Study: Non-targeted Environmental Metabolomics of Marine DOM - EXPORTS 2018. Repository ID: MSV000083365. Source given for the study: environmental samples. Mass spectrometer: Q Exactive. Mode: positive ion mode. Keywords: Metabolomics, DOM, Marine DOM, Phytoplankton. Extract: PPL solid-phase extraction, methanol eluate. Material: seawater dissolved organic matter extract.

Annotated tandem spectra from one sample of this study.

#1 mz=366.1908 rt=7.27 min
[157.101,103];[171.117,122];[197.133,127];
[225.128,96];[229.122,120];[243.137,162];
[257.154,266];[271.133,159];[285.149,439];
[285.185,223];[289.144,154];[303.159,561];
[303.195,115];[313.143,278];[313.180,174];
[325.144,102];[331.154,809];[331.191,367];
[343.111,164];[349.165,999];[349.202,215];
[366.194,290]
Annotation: C19H28NO6+; most likely C19H24O6 as [M+NH4]+. No structure assigned. (p = 0.97).
Peaks: 157.101 C12H13+ | 171.117 C13H15+ | 197.133 C15H17+ | 225.128 C16H17O+ | 229.122 C15H17O2+ | 243.137 C16H19O2+ | 257.154 C17H21O2+ | 271.133 C17H19O3+ | 285.149 C18H21O3+ | 289.144 C17H21O4+ | 303.159 C18H23O4+ | 313.143 C19H21O4+ | 331.154 C19H23O5+ | 349.165 C19H25O6+ | 366.194 C19H28NO6+ precursor

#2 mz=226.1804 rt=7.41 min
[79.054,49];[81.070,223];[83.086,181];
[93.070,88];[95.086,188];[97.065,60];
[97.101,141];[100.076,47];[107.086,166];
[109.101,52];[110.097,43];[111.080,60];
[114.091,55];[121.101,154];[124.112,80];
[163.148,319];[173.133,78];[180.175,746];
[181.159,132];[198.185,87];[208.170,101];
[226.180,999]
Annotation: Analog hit: Brassylic acid | O=C(O)CCCCCCCCCCCC(=O)O | [M+H-H2O]+ | delta -0.9840 | +HN -O. That gives C13H24NO2+. Reads as O replaced by NH (such as acid to amide). The formula is firmer than the structure.
Peaks: 79.054 C6H7+ | 81.070 C6H9+ | 83.086 C6H11+ | 93.070 C7H9+ | 95.086 C7H11+ | 97.065 C6H9O+ | 97.101 C7H13+ | 100.076 C5H10NO+ | 107.086 C8H11+ | 109.101 C8H13+ | 110.097 C7H12N+ | 111.080 C7H11O+ | 114.091 C6H12NO+ | 121.101 C9H13+ | 124.112 C8H14N+ | 163.148 C12H19+ | 173.133 C13H17+ | 180.175 C12H22N+ | 181.159 C12H21O+ | 208.170 C13H22NO+ | 226.180 C13H24NO2+ precursor

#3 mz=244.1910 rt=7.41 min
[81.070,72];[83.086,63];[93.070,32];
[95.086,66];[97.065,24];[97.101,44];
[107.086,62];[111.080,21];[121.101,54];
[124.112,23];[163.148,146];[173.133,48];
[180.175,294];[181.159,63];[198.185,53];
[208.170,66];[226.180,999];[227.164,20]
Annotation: C13H26NO3+; most likely C13H25NO3 as [M+H]+. No structure assigned. Likely class: Fatty Acyls. (p = 0.99).
Peaks: 81.070 C6H9+ | 83.086 C6H11+ | 95.086 C7H11+ | 97.101 C7H13+ | 107.086 C8H11+ | 121.101 C9H13+ | 163.148 C12H19+ | 173.133 C13H17+ | 180.175 C12H22N+ | 181.159 C12H21O+ | 198.185 C12H24NO+ | 208.170 C13H22NO+ | 226.180 C13H24NO2+
Candidates for C13H25NO3 [M+H]+, with the chance of each: 13-amino-13-oxotridecanoic acid, NC(=O)CCCCCCCCCCCC(=O)O (in silico): 0.21 | something else: 0.79

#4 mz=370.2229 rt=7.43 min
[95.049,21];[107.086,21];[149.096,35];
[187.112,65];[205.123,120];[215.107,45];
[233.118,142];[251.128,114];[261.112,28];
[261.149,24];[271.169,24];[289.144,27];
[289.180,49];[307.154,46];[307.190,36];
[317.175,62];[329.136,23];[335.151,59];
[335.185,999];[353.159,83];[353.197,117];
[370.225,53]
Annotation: C19H32NO6+; most likely C19H28O6 as [M+NH4]+. No structure assigned. (p = 0.97).
Peaks: 187.112 C13H15O+ | 205.123 C13H17O2+ | 251.128 C14H19O4+ | 289.180 C18H25O3+ | 307.154 C17H23O5+ | 317.175 C19H25O4+ | 335.185 C19H27O5+ | 353.197 C19H29O6+ | 370.225 C19H32NO6+ precursor

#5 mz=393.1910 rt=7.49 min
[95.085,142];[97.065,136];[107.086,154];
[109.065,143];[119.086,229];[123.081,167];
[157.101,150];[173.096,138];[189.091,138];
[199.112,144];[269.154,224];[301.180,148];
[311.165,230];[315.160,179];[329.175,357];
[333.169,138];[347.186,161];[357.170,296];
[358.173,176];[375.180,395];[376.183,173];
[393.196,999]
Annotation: Unassigned.

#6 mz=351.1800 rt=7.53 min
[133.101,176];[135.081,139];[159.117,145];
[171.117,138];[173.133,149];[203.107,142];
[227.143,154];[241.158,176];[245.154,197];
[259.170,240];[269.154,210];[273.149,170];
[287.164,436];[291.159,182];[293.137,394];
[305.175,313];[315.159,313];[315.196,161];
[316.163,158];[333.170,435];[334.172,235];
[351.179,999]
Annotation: C19H27O6+; most likely C19H26O6 as [M+H]+. No structure assigned. (p = 0.95).
Peaks: 133.101 C10H13+ | 135.081 C9H11O+ | 159.117 C12H15+ | 171.117 C13H15+ | 173.133 C13H17+ | 203.107 C13H15O2+ | 227.143 C16H19O+ | 241.158 C17H21O+ | 245.154 C16H21O2+ | 259.170 C17H23O2+ | 269.154 C18H21O2+ | 273.149 C17H21O3+ | 287.164 C18H23O3+ | 291.159 C17H23O4+ | 305.175 C18H25O4+ | 315.159 C19H23O4+ | 333.170 C19H25O5+ | 351.179 C19H27O6+ precursor

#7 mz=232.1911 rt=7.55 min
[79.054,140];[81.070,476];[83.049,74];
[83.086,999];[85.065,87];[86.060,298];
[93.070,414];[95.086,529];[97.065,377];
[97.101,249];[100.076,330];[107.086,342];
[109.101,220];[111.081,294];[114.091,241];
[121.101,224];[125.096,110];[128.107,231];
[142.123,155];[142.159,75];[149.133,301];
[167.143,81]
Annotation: Ion formula C12H26NO3+; adduct and structure open. (p = 0.98).
Peaks: 79.054 C6H7+ | 81.070 C6H9+ | 83.049 C5H7O+ | 83.086 C6H11+ | 85.065 C5H9O+ | 86.060 C4H8NO+ | 93.070 C7H9+ | 95.086 C7H11+ | 97.065 C6H9O+ | 97.101 C7H13+ | 100.076 C5H10NO+ | 107.086 C8H11+ | 109.101 C8H13+ | 111.081 C7H11O+ | 114.091 C6H12NO+ | 121.101 C9H13+ | 125.096 C8H13O+ | 128.107 C7H14NO+ | 142.123 C8H16NO+ | 142.159 C9H20N+ | 149.133 C11H17+ | 167.143 C11H19O+

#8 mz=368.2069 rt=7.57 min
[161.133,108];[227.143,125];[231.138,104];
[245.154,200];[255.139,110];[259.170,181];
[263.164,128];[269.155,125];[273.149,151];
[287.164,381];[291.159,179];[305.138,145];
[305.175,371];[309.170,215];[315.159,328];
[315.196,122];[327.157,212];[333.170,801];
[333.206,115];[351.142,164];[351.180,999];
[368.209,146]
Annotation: C19H30NO6+; most likely C19H26O6 as [M+NH4]+. No structure assigned. (p = 0.95).
Peaks: 161.133 C12H17+ | 227.143 C16H19O+ | 231.138 C15H19O2+ | 245.154 C16H21O2+ | 255.139 C17H19O2+ | 259.170 C17H23O2+ | 263.164 C16H23O3+ | 269.155 C18H21O2+ | 273.149 C17H21O3+ | 287.164 C18H23O3+ | 291.159 C17H23O4+ | 305.138 C17H21O5+ | 305.175 C18H25O4+ | 309.170 C17H25O5+ | 315.159 C19H23O4+ | 333.170 C19H25O5+ | 351.180 C19H27O6+ | 368.209 C19H30NO6+ precursor

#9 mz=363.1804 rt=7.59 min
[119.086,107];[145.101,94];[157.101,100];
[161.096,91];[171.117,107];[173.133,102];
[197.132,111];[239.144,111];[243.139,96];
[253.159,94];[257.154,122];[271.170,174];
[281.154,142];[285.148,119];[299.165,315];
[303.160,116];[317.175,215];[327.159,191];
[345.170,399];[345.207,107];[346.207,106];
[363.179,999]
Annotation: Ion formula C20H27O6+; adduct and structure open. (p = 1.00).
Peaks: 119.086 C9H11+ | 145.101 C11H13+ | 157.101 C12H13+ | 161.096 C11H13O+ | 171.117 C13H15+ | 173.133 C13H17+ | 197.132 C15H17+ | 239.144 C17H19O+ | 243.139 C16H19O2+ | 253.159 C18H21O+ | 257.154 C17H21O2+ | 271.170 C18H23O2+ | 281.154 C19H21O2+ | 285.148 C18H21O3+ | 299.165 C19H23O3+ | 303.160 C18H23O4+ | 317.175 C19H25O4+ | 327.159 C20H23O4+ | 345.170 C20H25O5+ | 363.179 C20H27O6+ precursor

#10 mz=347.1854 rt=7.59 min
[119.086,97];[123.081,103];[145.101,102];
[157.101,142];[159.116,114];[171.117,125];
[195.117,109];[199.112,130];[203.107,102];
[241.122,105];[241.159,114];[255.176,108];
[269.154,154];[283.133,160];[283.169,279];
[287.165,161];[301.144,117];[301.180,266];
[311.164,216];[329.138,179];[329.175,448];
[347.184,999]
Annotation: Ion formula C20H27O5+; adduct and structure open. (p = 1.00).
Peaks: 119.086 C9H11+ | 145.101 C11H13+ | 157.101 C12H13+ | 159.116 C12H15+ | 171.117 C13H15+ | 195.117 C15H15+ | 199.112 C14H15O+ | 203.107 C13H15O2+ | 241.122 C16H17O2+ | 241.159 C17H21O+ | 269.154 C18H21O2+ | 283.133 C18H19O3+ | 283.169 C19H23O2+ | 287.165 C18H23O3+ | 301.144 C18H21O4+ | 301.180 C19H25O3+ | 311.164 C20H23O3+ | 329.175 C20H25O4+ | 347.184 C20H27O5+ precursor

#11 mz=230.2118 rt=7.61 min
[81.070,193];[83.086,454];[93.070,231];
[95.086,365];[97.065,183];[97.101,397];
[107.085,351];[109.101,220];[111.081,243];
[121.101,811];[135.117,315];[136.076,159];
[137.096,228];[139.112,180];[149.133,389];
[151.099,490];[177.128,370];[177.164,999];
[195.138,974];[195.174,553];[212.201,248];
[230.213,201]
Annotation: Ion formula C13H28NO2+; adduct and structure open. (p = 1.00).
Peaks: 81.070 C6H9+ | 83.086 C6H11+ | 93.070 C7H9+ | 95.086 C7H11+ | 97.065 C6H9O+ | 97.101 C7H13+ | 107.085 C8H11+ | 109.101 C8H13+ | 111.081 C7H11O+ | 121.101 C9H13+ | 135.117 C10H15+ | 149.133 C11H17+ | 177.164 C13H21+ | 195.174 C13H23O+ | 212.201 C13H26NO+ | 230.213 C13H28NO2+ precursor

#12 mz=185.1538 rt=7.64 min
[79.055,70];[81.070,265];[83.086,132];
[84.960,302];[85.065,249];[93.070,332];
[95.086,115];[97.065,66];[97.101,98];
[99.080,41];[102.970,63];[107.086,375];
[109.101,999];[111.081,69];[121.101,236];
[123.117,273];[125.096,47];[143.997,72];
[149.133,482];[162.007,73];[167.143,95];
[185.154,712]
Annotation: C11H21O2+; most likely C11H20O2 as [M+H]+. No structure assigned. (p = 0.91).
Peaks: 79.055 C6H7+ | 81.070 C6H9+ | 83.086 C6H11+ | 85.065 C5H9O+ | 93.070 C7H9+ | 95.086 C7H11+ | 97.065 C6H9O+ | 97.101 C7H13+ | 99.080 C6H11O+ | 107.086 C8H11+ | 109.101 C8H13+ | 111.081 C7H11O+ | 121.101 C9H13+ | 123.117 C9H15+ | 125.096 C8H13O+ | 149.133 C11H17+ | 167.143 C11H19O+ | 185.154 C11H21O2+ precursor

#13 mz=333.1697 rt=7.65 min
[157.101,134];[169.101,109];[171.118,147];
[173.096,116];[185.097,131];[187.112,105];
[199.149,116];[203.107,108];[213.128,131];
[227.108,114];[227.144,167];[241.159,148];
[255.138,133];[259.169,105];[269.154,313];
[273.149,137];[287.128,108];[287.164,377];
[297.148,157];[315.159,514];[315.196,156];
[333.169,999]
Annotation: Ion formula C19H25O5+; adduct and structure open. (p = 1.00).
Peaks: 157.101 C12H13+ | 169.101 C13H13+ | 171.118 C13H15+ | 173.096 C12H13O+ | 185.097 C13H13O+ | 187.112 C13H15O+ | 203.107 C13H15O2+ | 213.128 C15H17O+ | 227.108 C15H15O2+ | 227.144 C16H19O+ | 241.159 C17H21O+ | 255.138 C17H19O2+ | 259.169 C17H23O2+ | 269.154 C18H21O2+ | 273.149 C17H21O3+ | 287.128 C17H19O4+ | 287.164 C18H23O3+ | 297.148 C19H21O3+ | 315.159 C19H23O4+ | 333.169 C19H25O5+ precursor

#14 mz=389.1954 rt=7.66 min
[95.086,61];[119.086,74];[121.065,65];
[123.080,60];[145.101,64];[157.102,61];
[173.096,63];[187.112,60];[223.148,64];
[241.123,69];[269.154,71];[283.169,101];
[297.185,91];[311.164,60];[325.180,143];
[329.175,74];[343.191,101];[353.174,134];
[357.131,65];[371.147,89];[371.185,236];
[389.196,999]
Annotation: Ion formula C22H29O6+; adduct and structure open. (p = 0.99).
Peaks: 95.086 C7H11+ | 119.086 C9H11+ | 121.065 C8H9O+ | 145.101 C11H13+ | 157.102 C12H13+ | 173.096 C12H13O+ | 187.112 C13H15O+ | 223.148 C17H19+ | 241.123 C16H17O2+ | 269.154 C18H21O2+ | 283.169 C19H23O2+ | 297.185 C20H25O2+ | 311.164 C20H23O3+ | 325.180 C21H25O3+ | 329.175 C20H25O4+ | 343.191 C21H27O4+ | 353.174 C22H25O4+ | 371.185 C22H27O5+ | 389.196 C22H29O6+ precursor

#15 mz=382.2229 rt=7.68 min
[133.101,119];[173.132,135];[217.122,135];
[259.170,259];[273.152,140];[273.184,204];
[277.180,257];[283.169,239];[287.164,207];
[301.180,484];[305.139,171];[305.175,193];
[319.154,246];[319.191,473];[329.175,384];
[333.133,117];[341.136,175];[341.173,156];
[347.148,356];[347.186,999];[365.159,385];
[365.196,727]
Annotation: C20H32NO6+; most likely C20H28O6 as [M+NH4]+. No structure assigned. (p = 0.95).
Peaks: 133.101 C10H13+ | 173.132 C13H17+ | 217.122 C14H17O2+ | 259.170 C17H23O2+ | 273.184 C18H25O2+ | 277.180 C17H25O3+ | 283.169 C19H23O2+ | 287.164 C18H23O3+ | 301.180 C19H25O3+ | 305.139 C17H21O5+ | 305.175 C18H25O4+ | 319.154 C18H23O5+ | 319.191 C19H27O4+ | 329.175 C20H25O4+ | 347.186 C20H27O5+ | 365.196 C20H29O6+

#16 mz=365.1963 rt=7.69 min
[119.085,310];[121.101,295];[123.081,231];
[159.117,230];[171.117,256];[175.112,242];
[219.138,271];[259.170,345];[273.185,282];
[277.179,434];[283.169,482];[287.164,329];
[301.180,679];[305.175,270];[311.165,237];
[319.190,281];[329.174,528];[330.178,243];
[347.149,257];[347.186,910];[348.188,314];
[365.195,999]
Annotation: Ion formula C20H29O6+; adduct and structure open. (p = 1.00).
Peaks: 119.085 C9H11+ | 121.101 C9H13+ | 159.117 C12H15+ | 171.117 C13H15+ | 175.112 C12H15O+ | 219.138 C14H19O2+ | 259.170 C17H23O2+ | 273.185 C18H25O2+ | 277.179 C17H25O3+ | 283.169 C19H23O2+ | 287.164 C18H23O3+ | 301.180 C19H25O3+ | 305.175 C18H25O4+ | 311.165 C20H23O3+ | 319.190 C19H27O4+ | 329.174 C20H25O4+ | 347.186 C20H27O5+ | 365.195 C20H29O6+ precursor

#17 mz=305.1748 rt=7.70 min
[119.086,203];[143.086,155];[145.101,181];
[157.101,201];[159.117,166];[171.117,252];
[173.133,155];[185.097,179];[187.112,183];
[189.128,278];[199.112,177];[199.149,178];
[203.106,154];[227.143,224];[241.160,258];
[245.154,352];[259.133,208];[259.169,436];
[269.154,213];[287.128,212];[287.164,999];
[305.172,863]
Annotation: Not annotated.

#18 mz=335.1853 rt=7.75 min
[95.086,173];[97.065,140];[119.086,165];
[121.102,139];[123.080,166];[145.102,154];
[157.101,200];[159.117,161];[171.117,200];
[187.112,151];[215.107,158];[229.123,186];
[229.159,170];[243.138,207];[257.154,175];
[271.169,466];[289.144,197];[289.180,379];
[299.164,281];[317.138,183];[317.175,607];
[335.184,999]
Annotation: Ion formula C19H27O5+; adduct and structure open. (p = 1.00).
Peaks: 95.086 C7H11+ | 97.065 C6H9O+ | 119.086 C9H11+ | 121.102 C9H13+ | 145.102 C11H13+ | 157.101 C12H13+ | 159.117 C12H15+ | 171.117 C13H15+ | 187.112 C13H15O+ | 215.107 C14H15O2+ | 229.123 C15H17O2+ | 229.159 C16H21O+ | 243.138 C16H19O2+ | 257.154 C17H21O2+ | 271.169 C18H23O2+ | 289.144 C17H21O4+ | 289.180 C18H25O3+ | 299.164 C19H23O3+ | 317.175 C19H25O4+ | 335.184 C19H27O5+ precursor

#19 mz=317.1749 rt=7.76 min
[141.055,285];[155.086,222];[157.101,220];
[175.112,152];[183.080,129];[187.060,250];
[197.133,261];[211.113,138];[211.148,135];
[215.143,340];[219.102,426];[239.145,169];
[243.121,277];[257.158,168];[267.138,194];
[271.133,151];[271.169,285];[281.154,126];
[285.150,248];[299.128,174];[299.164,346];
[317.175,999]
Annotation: Ion formula C19H25O4+; adduct and structure open. (p = 1.00) Co-elutes with 18, which gives this ion as a fragment: possibly formed in the source.
Peaks: 141.055 C7H9O3+ | 155.086 C12H11+ | 157.101 C12H13+ | 175.112 C12H15O+ | 183.080 C13H11O+ | 197.133 C15H17+ | 211.113 C15H15O+ | 211.148 C16H19+ | 215.143 C15H19O+ | 219.102 C13H15O3+ | 267.138 C18H19O2+ | 271.133 C17H19O3+ | 271.169 C18H23O2+ | 281.154 C19H21O2+ | 299.164 C19H23O3+ | 317.175 C19H25O4+ precursor

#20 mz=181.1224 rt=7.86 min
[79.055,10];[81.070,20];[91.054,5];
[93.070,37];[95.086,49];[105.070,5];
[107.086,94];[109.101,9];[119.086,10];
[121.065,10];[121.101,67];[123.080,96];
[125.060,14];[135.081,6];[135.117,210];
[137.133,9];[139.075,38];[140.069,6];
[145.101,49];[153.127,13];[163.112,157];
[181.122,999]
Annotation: [M+H]+ of Dihydroactinidiolide (C11H16O2); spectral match. CC1(C)CCCC2(C)OC(=O)C=C12. Class: Organoheterocyclic compounds / Benzofurans.
Peaks: 79.055 C6H7+ | 81.070 C6H9+ | 91.054 C7H7+ | 93.070 C7H9+ | 95.086 C7H11+ | 105.070 C8H9+ | 107.086 C8H11+ | 109.101 C8H13+ | 119.086 C9H11+ | 121.065 C8H9O+ | 121.101 C9H13+ | 125.060 C7H9O2+ | 135.117 C10H15+ | 137.133 C10H17+ | 139.075 C8H11O2+ | 145.101 C11H13+ | 153.127 C10H17O+ | 163.112 C11H15O+ | 181.122 C11H17O2+ precursor

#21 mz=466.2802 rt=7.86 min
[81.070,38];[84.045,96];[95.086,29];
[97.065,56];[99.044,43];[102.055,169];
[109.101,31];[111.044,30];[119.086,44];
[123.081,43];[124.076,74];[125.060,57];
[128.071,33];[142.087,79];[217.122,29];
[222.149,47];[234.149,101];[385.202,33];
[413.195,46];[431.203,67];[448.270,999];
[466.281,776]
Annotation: Ion formula C25H40NO7+; adduct and structure open. (p = 1.00).
Peaks: 84.045 C4H6NO+ | 97.065 C6H9O+ | 99.044 C5H7O2+ | 102.055 C4H8NO2+ | 119.086 C9H11+ | 124.076 C7H10NO+ | 125.060 C7H9O2+ | 142.087 C7H12NO2+ | 222.149 C13H20NO2+ | 234.149 C14H20NO2+ | 448.270 C25H38NO6+ | 466.281 C25H40NO7+ precursor

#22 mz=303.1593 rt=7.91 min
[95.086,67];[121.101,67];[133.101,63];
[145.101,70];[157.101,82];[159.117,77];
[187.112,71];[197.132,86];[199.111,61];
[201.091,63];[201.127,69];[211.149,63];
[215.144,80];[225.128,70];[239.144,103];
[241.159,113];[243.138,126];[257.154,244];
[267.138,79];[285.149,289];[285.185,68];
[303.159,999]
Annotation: Ion formula C18H23O4+; adduct and structure open. (p = 1.00).
Peaks: 95.086 C7H11+ | 121.101 C9H13+ | 133.101 C10H13+ | 145.101 C11H13+ | 157.101 C12H13+ | 159.117 C12H15+ | 187.112 C13H15O+ | 197.132 C15H17+ | 201.091 C13H13O2+ | 201.127 C14H17O+ | 211.149 C16H19+ | 215.144 C15H19O+ | 225.128 C16H17O+ | 239.144 C17H19O+ | 241.159 C17H21O+ | 243.138 C16H19O2+ | 257.154 C17H21O2+ | 267.138 C18H19O2+ | 285.149 C18H21O3+ | 303.159 C18H23O4+ precursor

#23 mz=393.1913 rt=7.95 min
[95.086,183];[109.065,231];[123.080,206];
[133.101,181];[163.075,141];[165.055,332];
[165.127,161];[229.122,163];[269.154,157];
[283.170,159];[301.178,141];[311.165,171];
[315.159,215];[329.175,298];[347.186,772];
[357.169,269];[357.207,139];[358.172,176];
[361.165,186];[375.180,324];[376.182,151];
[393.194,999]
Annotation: Not annotated.

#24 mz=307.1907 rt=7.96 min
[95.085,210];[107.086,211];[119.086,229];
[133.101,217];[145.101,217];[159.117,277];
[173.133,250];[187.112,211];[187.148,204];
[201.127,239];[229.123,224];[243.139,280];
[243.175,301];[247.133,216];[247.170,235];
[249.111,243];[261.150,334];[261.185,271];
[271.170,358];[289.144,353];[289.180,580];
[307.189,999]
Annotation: Ion formula C18H27O4+; adduct and structure open. (p = 1.00).
Peaks: 95.085 C7H11+ | 107.086 C8H11+ | 119.086 C9H11+ | 133.101 C10H13+ | 145.101 C11H13+ | 159.117 C12H15+ | 173.133 C13H17+ | 187.112 C13H15O+ | 187.148 C14H19+ | 201.127 C14H17O+ | 229.123 C15H17O2+ | 243.139 C16H19O2+ | 243.175 C17H23O+ | 247.133 C15H19O3+ | 247.170 C16H23O2+ | 261.185 C17H25O2+ | 271.170 C18H23O2+ | 289.180 C18H25O3+ | 307.189 C18H27O4+ precursor

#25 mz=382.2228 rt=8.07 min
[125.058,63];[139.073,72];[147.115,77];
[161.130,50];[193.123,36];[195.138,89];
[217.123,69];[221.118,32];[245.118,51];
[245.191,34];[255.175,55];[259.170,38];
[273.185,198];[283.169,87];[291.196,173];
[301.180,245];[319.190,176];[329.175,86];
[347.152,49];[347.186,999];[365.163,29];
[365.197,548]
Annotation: C20H32NO6+; most likely C20H28O6 as [M+NH4]+. No structure assigned. (p = 1.00).
Peaks: 195.138 C12H19O2+ | 217.123 C14H17O2+ | 255.175 C18H23O+ | 273.185 C18H25O2+ | 283.169 C19H23O2+ | 291.196 C18H27O3+ | 301.180 C19H25O3+ | 319.190 C19H27O4+ | 329.175 C20H25O4+ | 347.186 C20H27O5+ | 365.197 C20H29O6+
